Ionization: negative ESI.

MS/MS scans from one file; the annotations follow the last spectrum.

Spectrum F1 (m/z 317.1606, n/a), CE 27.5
59.014 (8, C2H3O2-), 71.014 (4), 71.050 (7, C4H7O-), 83.050 (3), 89.024 (2), 91.040 (3), 97.030 (5, C5H5O2-), 97.066 (4, C6H9O-), 99.009 (32, C4H3O3-), 101.024 (3), 109.066 (2), 125.097 (12, C8H13O- (loss of C7H12O6)), 135.045 (3), 163.113 (15, C11H15O- (loss of C4H10O6)), 181.124 (51, C11H17O2- (loss of C4H8O5)), 182.127 (3), 197.118 (2), 199.134 (36, C11H19O3- (loss of C4H6O4)), 207.103 (52, C12H15O3- (loss of C3H10O4)), 208.106 (3), 225.113 (94, C12H17O4- (loss of C3H8O3)), 226.116 (4), 229.087 (4), 243.124 (100, C12H19O5- (loss of C3H6O2)), 244.126 (6), 255.114 (3), 273.124 (7), 317.161 (66, precursor)
Spectrum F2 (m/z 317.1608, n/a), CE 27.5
57.034 (3), 59.014 (5, C2H3O2-), 69.039 (22), 69.043 (5), 71.014 (3), 71.050 (7, C4H7O-), 77.030 (2), 91.040 (3), 97.030 (8, C5H5O2-), 97.066 (3), 99.009 (33, C4H3O3-), 125.097 (11, C8H13O- (loss of C7H12O6)), 142.028 (3), 153.128 (4), 163.113 (17, C11H15O- (loss of C4H10O6)), 172.843 (3), 181.124 (57, C11H17O2- (loss of C4H8O5)), 184.887 (2), 199.134 (41, C11H19O3- (loss of C4H6O4)), 207.103 (58, C12H15O3- (loss of C3H10O4)), 208.107 (4), 225.113 (99, C12H17O4- (loss of C3H8O3)), 226.116 (5), 243.124 (100, C12H19O5- (loss of C3H6O2)), 244.127 (7), 317.161 (63, precursor)
Spectrum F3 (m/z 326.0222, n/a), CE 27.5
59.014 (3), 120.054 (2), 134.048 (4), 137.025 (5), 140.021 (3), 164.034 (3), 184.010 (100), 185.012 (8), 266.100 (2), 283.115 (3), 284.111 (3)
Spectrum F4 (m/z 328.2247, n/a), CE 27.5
70.030 (3), 87.057 (100, C3H7N2O-), 94.067 (2), 140.072 (13, C7H10NO2- (loss of C9H20N2O2)), 155.119 (2), 164.144 (2), 208.134 (13, C12H18NO2- (loss of C4H12N2O2)), 252.208 (28, C14H26N3O- (loss of C2H4O3)), 296.198 (8, C15H26N3O3- (loss of CH4O)), 328.221 (8, precursor)
Spectrum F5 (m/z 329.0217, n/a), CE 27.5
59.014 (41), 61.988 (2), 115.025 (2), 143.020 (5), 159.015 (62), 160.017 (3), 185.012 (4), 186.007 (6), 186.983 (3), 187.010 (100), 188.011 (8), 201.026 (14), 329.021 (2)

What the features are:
F1 (317.1606): The ion is C15H25O7-.
F2 (317.1608): The ion is C15H25O7-.
F3 (326.0222): Unknown.
F4 (328.2247): Ion C16H30N3O4-, likely [M-H]- of C16H31N3O4; structure open.
Possible structures for C16H31N3O4 [M-H]- (probability): 0.08 COC(=O)C(CC(C)C)NC(=O)C(CC(C)C)NC(=O)C(C)N (in silico); 0.04 CCC(C)C(NC(=O)C(CC(C)C)NC(=O)C(C)N)C(=O)OC (in silico); 0.88 other
F5 (329.0217): Unassigned.
